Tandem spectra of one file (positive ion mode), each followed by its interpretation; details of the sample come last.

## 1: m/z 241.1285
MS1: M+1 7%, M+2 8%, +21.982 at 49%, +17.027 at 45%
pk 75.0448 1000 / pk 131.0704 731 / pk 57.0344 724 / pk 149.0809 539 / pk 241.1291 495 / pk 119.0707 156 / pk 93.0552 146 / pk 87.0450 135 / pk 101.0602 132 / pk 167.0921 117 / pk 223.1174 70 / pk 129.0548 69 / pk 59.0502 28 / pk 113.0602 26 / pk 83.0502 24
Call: Composition C9H21O7+; not identified further. Elutes at 432 s.
Assigned peaks: 57.0344 C3H5O+; 75.0448 C3H7O2+; 87.0450 C4H7O2+; 93.0552 C3H9O3+; 101.0602 C5H9O2+; 119.0707 C5H11O3+; 129.0548 C6H9O3+; 131.0704 C6H11O3+; 149.0809 C6H13O4+ (loss of C3H8O3); 167.0921 C6H15O5+ (loss of C3H6O2); 223.1174 C9H19O6+ (loss of H2O); 241.1291 C9H21O7+ precursor

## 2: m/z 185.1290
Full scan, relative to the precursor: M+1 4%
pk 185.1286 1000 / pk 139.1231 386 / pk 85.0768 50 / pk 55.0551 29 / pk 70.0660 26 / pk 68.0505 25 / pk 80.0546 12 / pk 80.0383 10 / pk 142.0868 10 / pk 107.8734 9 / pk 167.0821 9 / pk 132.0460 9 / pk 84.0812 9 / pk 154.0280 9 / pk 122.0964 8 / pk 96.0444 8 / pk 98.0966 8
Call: Likely formula C9H16N2O2 ([M+H]+, ion C9H17N2O2+). Likely class: Carboxylic acids and derivatives. Elutes at 375 s.
Ranked candidates for C9H16N2O2 [M+H]+: 2-(3-cyanopropylamino)-3-methylbutanoic acid, CC(C)C(NCCCC#N)C(=O)O: 0.46; other: 0.54
Assigned peaks: 55.0551 C4H7+; 68.0505 C4H6N+; 70.0660 C4H8N+; 85.0768 C4H9N2+; 139.1231 C8H15N2+ (loss of CH2O2); 185.1286 C9H17N2O2+ precursor

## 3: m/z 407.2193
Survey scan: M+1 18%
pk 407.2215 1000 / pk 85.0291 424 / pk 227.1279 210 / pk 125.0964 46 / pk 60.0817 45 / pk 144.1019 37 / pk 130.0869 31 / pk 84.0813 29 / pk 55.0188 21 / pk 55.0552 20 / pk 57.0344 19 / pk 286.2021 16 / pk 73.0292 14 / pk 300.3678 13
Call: Likely formula C18H34N2O6S ([M+H]+, ion C18H35N2O6S+). Elutes at 425 s.
Ranked candidates for C18H34N2O6S [M+H]+: CCCCCC(CC(=O)OC(CC(=O)[O-])C[N+](C)(C)C)SCC(N)C(=O)O (in silico): 0.19; other: 0.81
Assigned peaks: 55.0188 C3H3O+; 55.0552 C4H7+; 57.0344 C3H5O+; 60.0817 C3H10N+; 84.0813 C5H10N+; 85.0291 C4H5O2+; 125.0964 C8H13O+; 130.0869 C6H12NO2+; 144.1019 C7H14NO2+; 227.1279 C12H19O4+; 407.2215 C18H35N2O6S+ precursor

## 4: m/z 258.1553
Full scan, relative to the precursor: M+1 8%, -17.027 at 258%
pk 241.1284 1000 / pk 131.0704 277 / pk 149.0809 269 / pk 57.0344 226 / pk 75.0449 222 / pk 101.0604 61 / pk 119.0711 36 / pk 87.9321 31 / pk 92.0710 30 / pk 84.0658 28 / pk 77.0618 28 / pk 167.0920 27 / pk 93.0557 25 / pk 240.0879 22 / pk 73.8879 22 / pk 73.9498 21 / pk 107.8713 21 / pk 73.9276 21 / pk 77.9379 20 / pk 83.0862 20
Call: Likely formula C9H20O7 ([M+NH4]+, ion C9H24NO7+). Likely class: Glycerolipids. Elutes at 428 s.
Ranked candidates for C9H20O7 [M+NH4]+: OCC(O)COCC(O)COCC(O)CO: 0.30; OCC(O)COCC(CO)OCC(O)CO: 0.04; other: 0.66
Assigned peaks: 57.0344 C3H5O+; 75.0449 C3H7O2+; 101.0604 C5H9O2+; 131.0704 C6H11O3+; 149.0809 C6H13O4+; 241.1284 C9H21O7+ (loss of NH3)

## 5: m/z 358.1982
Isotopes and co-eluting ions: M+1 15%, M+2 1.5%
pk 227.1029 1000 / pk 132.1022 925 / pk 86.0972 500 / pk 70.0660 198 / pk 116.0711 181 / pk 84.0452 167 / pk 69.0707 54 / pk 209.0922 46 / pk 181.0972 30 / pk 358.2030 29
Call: Likely formula C16H27N3O6 ([M+H]+, ion C16H28N3O6+). Elutes at 476 s.
Assigned peaks: 69.0707 C5H9+; 70.0660 C4H8N+; 84.0452 C4H6NO+; 86.0972 C5H12N+; 116.0711 C5H10NO2+; 132.1022 C6H14NO2+; 209.0922 C10H13N2O3+; 227.1029 C10H15N2O4+

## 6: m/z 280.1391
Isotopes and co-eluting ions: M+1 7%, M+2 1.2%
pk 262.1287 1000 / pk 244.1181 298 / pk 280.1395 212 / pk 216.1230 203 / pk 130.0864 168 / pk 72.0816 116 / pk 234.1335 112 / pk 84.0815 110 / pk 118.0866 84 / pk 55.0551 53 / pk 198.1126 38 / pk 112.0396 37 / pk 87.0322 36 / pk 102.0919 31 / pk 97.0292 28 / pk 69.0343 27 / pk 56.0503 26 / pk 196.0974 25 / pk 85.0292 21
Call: Likely formula C11H21NO7 ([M+H]+, ion C11H22NO7+). Elutes at 481 s.
Ranked candidates for C11H21NO7 [M+H]+: N-(1-Deoxy-1-fructosyl)valine, CC(C)C(NCC1(O)OC(CO)C(O)C1O)C(=O)O: 0.15; CC(C)C(NCC(=O)C(O)C(O)C(O)CO)C(=O)O: 0.08; N-(1-deoxy-fructopyranos-1-yl)-valine betaine, CC(C)C(NCC1(O)OCC(O)C(O)C1O)C(=O)O: 0.07; other: 0.70
Assigned peaks: 55.0551 C4H7+; 72.0816 C4H10N+; 84.0815 C5H10N+; 118.0866 C5H12NO2+; 130.0864 C6H12NO2+; 216.1230 C10H18NO4+ (loss of CH2O2 + H2O); 234.1335 C10H20NO5+ (loss of CH2O2); 244.1181 C11H18NO5+ (loss of 2 H2O); 262.1287 C11H20NO6+ (loss of H2O); 280.1395 C11H22NO7+ precursor

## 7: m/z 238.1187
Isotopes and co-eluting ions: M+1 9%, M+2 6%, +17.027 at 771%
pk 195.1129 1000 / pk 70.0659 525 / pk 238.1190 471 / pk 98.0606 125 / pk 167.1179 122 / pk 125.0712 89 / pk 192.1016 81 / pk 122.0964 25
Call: Composition C11H16N3O3+; not identified further. Elutes at 337 s.
Assigned peaks: 70.0659 C4H8N+; 98.0606 C5H8NO+; 125.0712 C6H9N2O+; 167.1179 C9H15N2O+ (loss of C2HNO2); 195.1129 C10H15N2O2+ (loss of HNCO); 238.1190 C11H16N3O3+ precursor

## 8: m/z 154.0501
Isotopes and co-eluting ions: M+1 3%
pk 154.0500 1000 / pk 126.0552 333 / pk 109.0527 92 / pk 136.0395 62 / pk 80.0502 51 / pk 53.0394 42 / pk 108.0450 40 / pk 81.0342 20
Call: Likely formula C7H7NO3 ([M+H]+, ion C7H8NO3+). Likely class: Pyridines and derivatives. Elutes at 484 s.
Assigned peaks: 53.0394 C4H5+; 80.0502 C5H6N+ (loss of C2H2O3); 81.0342 C5H5O+ (loss of C2H3NO2); 108.0450 C6H6NO+ (loss of CH2O2); 109.0527 C6H7NO+•; 126.0552 C6H8NO2+ (loss of CO); 136.0395 C7H6NO2+ (loss of H2O); 154.0500 C7H8NO3+ precursor

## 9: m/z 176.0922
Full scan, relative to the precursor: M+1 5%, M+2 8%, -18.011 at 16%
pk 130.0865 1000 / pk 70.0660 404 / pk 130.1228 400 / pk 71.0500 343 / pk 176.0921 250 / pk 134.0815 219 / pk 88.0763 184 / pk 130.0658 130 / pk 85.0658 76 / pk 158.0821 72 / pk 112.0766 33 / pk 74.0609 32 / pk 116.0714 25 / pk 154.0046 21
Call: Likely formula C7H13NO4 ([M+H]+, ion C7H14NO4+). Elutes at 378 s.
Assigned peaks: 70.0660 C4H8N+; 71.0500 C4H7O+; 85.0658 C5H9O+ (loss of C2H5NO3); 88.0763 C4H10NO+ (loss of C3H4O3); 130.0865 C6H12NO2+ (loss of CH2O2); 134.0815 C5H12NO3+ (loss of C2H2O); 158.0821 C7H12NO3+ (loss of H2O); 176.0921 C7H14NO4+ precursor

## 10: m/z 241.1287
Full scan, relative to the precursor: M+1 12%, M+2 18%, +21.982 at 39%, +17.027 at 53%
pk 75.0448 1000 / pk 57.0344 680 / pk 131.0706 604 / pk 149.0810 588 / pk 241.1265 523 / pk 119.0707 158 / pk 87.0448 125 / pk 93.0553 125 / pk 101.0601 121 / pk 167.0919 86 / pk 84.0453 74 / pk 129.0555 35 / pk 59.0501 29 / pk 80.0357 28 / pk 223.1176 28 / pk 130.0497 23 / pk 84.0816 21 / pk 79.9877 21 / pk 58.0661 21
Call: No annotation. Elutes at 420 s.

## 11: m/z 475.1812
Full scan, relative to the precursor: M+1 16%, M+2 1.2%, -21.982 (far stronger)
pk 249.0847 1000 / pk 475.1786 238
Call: Composition C20H28N4NaO8+; not identified further. Another ion of the same compound would help confirm this. Elutes at 342 s.

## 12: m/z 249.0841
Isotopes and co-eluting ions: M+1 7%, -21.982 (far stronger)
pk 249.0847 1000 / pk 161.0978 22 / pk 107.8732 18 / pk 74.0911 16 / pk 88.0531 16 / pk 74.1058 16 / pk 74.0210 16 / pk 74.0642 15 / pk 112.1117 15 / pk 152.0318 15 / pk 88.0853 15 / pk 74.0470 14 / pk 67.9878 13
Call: No confident match or formula. Elutes at 437 s.

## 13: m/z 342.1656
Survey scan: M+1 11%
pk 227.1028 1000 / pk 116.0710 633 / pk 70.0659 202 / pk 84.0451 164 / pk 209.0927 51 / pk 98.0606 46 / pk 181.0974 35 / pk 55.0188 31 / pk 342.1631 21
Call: Likely formula C15H23N3O6 ([M+H]+, ion C15H24N3O6+). Elutes at 359 s.
Ranked candidates for C15H23N3O6 [M+H]+: NC(CCC(=O)N1CCCC1C(=O)O)C(=O)N1CCCC1C(=O)O (in silico): 0.13; Pro-Glu-Pro, O=C(O)CCC(NC(=O)C1CCCN1)C(=O)N1CCCC1C(=O)O: 0.07; Glu-Pro-Pro, NC(CCC(=O)O)C(=O)N1CCCC1C(=O)N1CCCC1C(=O)O: 0.06; NC(CCC(=O)N1CCCC1C(=O)N1CCCC1C(=O)O)C(=O)O (in silico): 0.03; other: 0.71
Assigned peaks: 70.0659 C4H8N+; 84.0451 C4H6NO+; 98.0606 C5H8NO+; 116.0710 C5H10NO2+; 209.0927 C10H13N2O3+; 227.1028 C10H15N2O4+; 342.1631 C15H24N3O6+ precursor

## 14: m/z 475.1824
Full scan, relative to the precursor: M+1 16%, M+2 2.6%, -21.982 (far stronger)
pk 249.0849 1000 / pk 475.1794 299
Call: Composition C20H28N4NaO8+; not identified further. Another ion of the same compound would help confirm this. Elutes at 414 s.
Assigned peaks: 249.0849 C10H14N2NaO4+; 475.1794 C20H28N4NaO8+ precursor

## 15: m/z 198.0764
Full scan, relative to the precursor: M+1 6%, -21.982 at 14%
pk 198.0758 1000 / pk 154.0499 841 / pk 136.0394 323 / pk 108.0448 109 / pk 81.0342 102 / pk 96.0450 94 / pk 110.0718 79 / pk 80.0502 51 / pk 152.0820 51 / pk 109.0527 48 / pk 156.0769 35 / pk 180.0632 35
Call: Best ion formula, uncertain: C9H12NO4+. Elutes at 479 s.
Assigned peaks: 80.0502 C5H6N+; 81.0342 C5H5O+; 96.0450 C5H6NO+; 108.0448 C6H6NO+ (loss of C3H6O3); 136.0394 C7H6NO2+ (loss of C2H6O2); 154.0499 C7H8NO3+ (loss of C2H4O); 198.0758 C9H12NO4+ precursor

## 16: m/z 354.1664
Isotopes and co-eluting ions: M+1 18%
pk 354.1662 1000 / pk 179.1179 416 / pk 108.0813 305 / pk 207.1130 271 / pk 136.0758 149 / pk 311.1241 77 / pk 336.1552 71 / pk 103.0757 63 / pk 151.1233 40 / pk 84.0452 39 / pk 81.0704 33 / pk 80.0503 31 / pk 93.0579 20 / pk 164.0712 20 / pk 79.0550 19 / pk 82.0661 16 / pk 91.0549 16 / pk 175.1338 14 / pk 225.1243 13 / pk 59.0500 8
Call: Likely formula C16H23N3O6 ([M+H]+, ion C16H24N3O6+). Elutes at 469 s.
Ranked candidates for C16H23N3O6 [M+H]+: NC1CC=CCC2CCC(C(=O)NC(CCC(=O)O)C(=O)O)N2C1=O: 0.10; other: 0.90
Assigned peaks: 79.0550 C6H7+; 80.0503 C5H6N+; 81.0704 C6H9+; 84.0452 C4H6NO+; 103.0757 C5H11O2+; 108.0813 C7H10N+; 136.0758 C8H10NO+; 151.1233 C9H15N2+; 164.0712 C9H10NO2+; 179.1179 C10H15N2O+; 207.1130 C11H15N2O2+; 311.1241 C14H19N2O6+ (loss of C2H5N); 336.1552 C16H22N3O5+ (loss of H2O); 354.1662 C16H24N3O6+ precursor

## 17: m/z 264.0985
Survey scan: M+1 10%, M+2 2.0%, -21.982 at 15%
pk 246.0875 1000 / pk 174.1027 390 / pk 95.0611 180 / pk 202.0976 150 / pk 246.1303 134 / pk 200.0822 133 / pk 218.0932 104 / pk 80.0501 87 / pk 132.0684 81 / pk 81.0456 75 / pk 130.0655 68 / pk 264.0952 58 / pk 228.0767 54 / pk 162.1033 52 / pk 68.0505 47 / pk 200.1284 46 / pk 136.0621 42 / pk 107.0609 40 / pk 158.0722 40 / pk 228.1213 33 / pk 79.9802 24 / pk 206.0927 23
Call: Likely formula C12H13N3O4 ([M+H]+, ion C12H14N3O4+). Elutes at 394 s.
Ranked candidates for C12H13N3O4 [M+H]+: O=Cc1ccc(CO)n1C(Cc1cnc[nH]1)C(=O)O (in silico): 0.15; other: 0.85
Assigned peaks: 68.0505 C4H6N+; 80.0501 C5H6N+; 81.0456 C4H5N2+; 95.0611 C5H7N2+; 107.0609 C6H7N2+; 130.0655 C9H8N+; 158.0722 C9H8N3+; 162.1033 C9H12N3+; 174.1027 C10H12N3+ (loss of C2H2O4); 200.0822 C11H10N3O+ (loss of CH2O2 + H2O); 202.0976 C11H12N3O+ (loss of CH2O3); 218.0932 C11H12N3O2+ (loss of CH2O2); 228.0767 C12H10N3O2+ (loss of 2 H2O); 246.0875 C12H12N3O3+ (loss of H2O)

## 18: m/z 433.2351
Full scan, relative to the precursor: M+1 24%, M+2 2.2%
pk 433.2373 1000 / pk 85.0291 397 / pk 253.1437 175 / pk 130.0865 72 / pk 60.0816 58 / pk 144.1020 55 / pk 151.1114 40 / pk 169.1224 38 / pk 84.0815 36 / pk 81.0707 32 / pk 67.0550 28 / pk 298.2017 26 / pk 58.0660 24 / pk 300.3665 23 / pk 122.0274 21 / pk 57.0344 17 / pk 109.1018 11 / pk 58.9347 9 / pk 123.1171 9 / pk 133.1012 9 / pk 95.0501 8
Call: Likely formula C20H36N2O6S ([M+H]+, ion C20H37N2O6S+). Elutes at 400 s.
Ranked candidates for C20H36N2O6S [M+H]+: CCCCCC=CC(CC(=O)OC(CC(=O)[O-])C[N+](C)(C)C)SCC(N)C(=O)O (in silico): 0.14; CCCCCC=CC(CC(=O)OC(CCC(=O)[O-])[N+](C)(C)C)SCC(N)C(=O)O (in silico): 0.03; other: 0.83
Assigned peaks: 57.0344 C3H5O+; 58.0660 C3H8N+; 60.0816 C3H10N+; 67.0550 C5H7+; 81.0707 C6H9+; 84.0815 C5H10N+; 85.0291 C4H5O2+; 122.0274 C3H8NO2S+; 130.0865 C6H12NO2+; 144.1020 C7H14NO2+; 151.1114 C10H15O+; 169.1224 C10H17O2+; 253.1437 C14H21O4+; 298.2017 C16H28NO4+; 433.2373 C20H37N2O6S+ precursor

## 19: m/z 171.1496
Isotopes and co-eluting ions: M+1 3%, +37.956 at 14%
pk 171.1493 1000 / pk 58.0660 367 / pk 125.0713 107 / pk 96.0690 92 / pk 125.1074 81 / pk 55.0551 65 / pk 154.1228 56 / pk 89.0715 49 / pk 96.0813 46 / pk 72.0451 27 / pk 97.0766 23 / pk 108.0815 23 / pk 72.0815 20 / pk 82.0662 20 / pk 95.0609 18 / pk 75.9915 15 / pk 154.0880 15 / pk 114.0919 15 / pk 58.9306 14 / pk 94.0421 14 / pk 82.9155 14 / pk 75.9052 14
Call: Likely formula C9H18N2O ([M+H]+, ion C9H19N2O+). Elutes at 383 s.
Assigned peaks: 55.0551 C4H7+; 58.0660 C3H8N+; 72.0451 C3H6NO+ (loss of C6H13N); 72.0815 C4H10N+ (loss of C5H9NO); 82.0662 C5H8N+ (loss of C4H11NO); 89.0715 C3H9N2O+ (loss of C6H10); 96.0813 C6H10N+ (loss of C3H9NO); 97.0766 C5H9N2+ (loss of C4H10O); 108.0815 C7H10N+ (loss of C2H9NO); 125.1074 C7H13N2+ (loss of C2H6O); 154.1228 C9H16NO+ (loss of NH3); 171.1493 C9H19N2O+ precursor

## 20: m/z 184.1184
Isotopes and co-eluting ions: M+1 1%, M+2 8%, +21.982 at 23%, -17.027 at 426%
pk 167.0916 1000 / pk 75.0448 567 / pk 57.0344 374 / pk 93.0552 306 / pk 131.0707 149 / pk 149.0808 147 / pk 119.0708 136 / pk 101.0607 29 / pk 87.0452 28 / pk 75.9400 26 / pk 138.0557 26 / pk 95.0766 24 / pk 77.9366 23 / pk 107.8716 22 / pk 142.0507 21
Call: Likely formula C6H14O5 ([M+NH4]+, ion C6H18NO5+). Elutes at 407 s.
Ranked candidates for C6H14O5 [M+NH4]+: Diglycerol, OCC(O)COCC(O)CO: 0.48; other: 0.52
Assigned peaks: 57.0344 C3H5O+; 75.0448 C3H7O2+; 93.0552 C3H9O3+ (loss of C3H9NO2); 119.0708 C5H11O3+ (loss of CH7NO2); 131.0707 C6H11O3+ (loss of 2 H2O + NH3); 149.0808 C6H13O4+ (loss of H2O + NH3); 167.0916 C6H15O5+ (loss of NH3)

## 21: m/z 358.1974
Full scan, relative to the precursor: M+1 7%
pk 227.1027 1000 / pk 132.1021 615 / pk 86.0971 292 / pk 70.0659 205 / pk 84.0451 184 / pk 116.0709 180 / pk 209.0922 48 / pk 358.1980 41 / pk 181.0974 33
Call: Likely formula C16H27N3O6 ([M+H]+, ion C16H28N3O6+). Elutes at 448 s.
Assigned peaks: 70.0659 C4H8N+; 84.0451 C4H6NO+; 86.0971 C5H12N+; 116.0709 C5H10NO2+; 132.1021 C6H14NO2+; 209.0922 C10H13N2O3+; 227.1027 C10H15N2O4+; 358.1980 C16H28N3O6+ precursor

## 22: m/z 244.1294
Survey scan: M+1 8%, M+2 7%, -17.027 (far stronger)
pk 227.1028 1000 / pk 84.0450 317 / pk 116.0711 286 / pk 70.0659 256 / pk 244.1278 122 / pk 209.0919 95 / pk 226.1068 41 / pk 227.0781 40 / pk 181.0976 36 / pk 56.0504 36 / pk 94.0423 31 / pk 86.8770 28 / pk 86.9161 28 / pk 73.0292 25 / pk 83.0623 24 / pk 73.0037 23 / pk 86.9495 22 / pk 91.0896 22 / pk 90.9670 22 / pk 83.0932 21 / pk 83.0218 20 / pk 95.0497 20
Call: Composition C10H18N3O4+; not identified further. Elutes at 389 s.
Ranked candidates: glutaminylproline, NC(=O)CCC(N)C(=O)N1CCCC1C(=O)O as [M+H]+: 0.18; PyroGlu-Pro, O=C1CCC(C(=O)N2CCCC2C(=O)O)N1 as [M+NH4]+: 0.09; other: 0.73
Assigned peaks: 70.0659 C4H8N+; 84.0450 C4H6NO+; 116.0711 C5H10NO2+; 209.0919 C10H13N2O3+ (loss of H2O + NH3); 227.1028 C10H15N2O4+ (loss of NH3); 244.1278 C10H18N3O4+ precursor

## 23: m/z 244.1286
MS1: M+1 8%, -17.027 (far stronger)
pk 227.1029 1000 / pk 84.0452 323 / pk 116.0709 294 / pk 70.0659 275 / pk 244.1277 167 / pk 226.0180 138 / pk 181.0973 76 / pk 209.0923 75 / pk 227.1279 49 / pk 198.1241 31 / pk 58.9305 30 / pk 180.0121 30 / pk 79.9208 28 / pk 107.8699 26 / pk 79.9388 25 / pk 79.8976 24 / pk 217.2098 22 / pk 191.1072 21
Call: Composition C10H18N3O4+; not identified further. Elutes at 419 s.
Ranked candidates: glutaminylproline, NC(=O)CCC(N)C(=O)N1CCCC1C(=O)O as [M+H]+: 0.18; PyroGlu-Pro, O=C1CCC(C(=O)N2CCCC2C(=O)O)N1 as [M+NH4]+: 0.09; other: 0.73
Assigned peaks: 70.0659 C4H8N+; 84.0452 C4H6NO+; 116.0709 C5H10NO2+; 181.0973 C9H13N2O2+ (loss of CH5NO2); 209.0923 C10H13N2O3+ (loss of H2O + NH3); 227.1029 C10H15N2O4+ (loss of NH3); 244.1277 C10H18N3O4+ precursor

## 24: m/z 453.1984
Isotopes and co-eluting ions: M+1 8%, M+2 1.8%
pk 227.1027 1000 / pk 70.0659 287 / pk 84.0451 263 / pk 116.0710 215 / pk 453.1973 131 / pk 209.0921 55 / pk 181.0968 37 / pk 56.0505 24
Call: Composition C20H29N4O8+; not identified further. Elutes at 414 s.
Assigned peaks: 70.0659 C4H8N+; 84.0451 C4H6NO+; 116.0710 C5H10NO2+; 209.0921 C10H13N2O3+; 227.1027 C10H15N2O4+; 453.1973 C20H29N4O8+ precursor

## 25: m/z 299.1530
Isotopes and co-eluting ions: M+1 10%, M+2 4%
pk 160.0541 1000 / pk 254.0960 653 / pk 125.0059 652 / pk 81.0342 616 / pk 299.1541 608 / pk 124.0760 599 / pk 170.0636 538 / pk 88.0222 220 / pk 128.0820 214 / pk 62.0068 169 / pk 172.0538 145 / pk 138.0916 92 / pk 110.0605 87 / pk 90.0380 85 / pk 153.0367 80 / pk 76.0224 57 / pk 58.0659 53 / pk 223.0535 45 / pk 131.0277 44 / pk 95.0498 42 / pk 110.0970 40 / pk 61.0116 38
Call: Likely formula C13H22N4O2S ([M+H]+, ion C13H23N4O2S+). Elutes at 482 s.
Assigned peaks: 58.0659 C3H8N+; 62.0068 CH4NS+; 76.0224 C2H6NS+; 81.0342 C5H5O+; 88.0222 C3H6NS+; 90.0380 C3H8NS+; 95.0498 C6H7O+; 110.0605 C6H8NO+; 124.0760 C7H10NO+; 125.0059 C6H5OS+; 128.0820 C5H10N3O+; 131.0277 C4H7N2OS+; 138.0916 C8H12NO+; 153.0367 C8H9OS+; 160.0541 C5H10N3OS+; 170.0636 C8H12NOS+; 172.0538 C6H10N3OS+; 254.0960 C11H16N3O2S+ (loss of C2H7N); 299.1541 C13H23N4O2S+ precursor

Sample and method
Source: Homo sapiens
Instrument: Thermo Q Exactive HF hybrid Orbitrap
Study design: Global polar stool metabolomics in children at high risk of peanut allergy, comparing those who developed peanut allergy with those who stayed tolerant. Stool was sampled in infancy and again in mid-childhood from the same children.
Sample metadata: material: feces; clinical group: not peanut allergic (tolerant); time: infancy; allergic infant: Tolerant infant; chromatography: HILIC; SeQuant ZIC-pHILIC (150 x 2.1 mm,5um)
Study: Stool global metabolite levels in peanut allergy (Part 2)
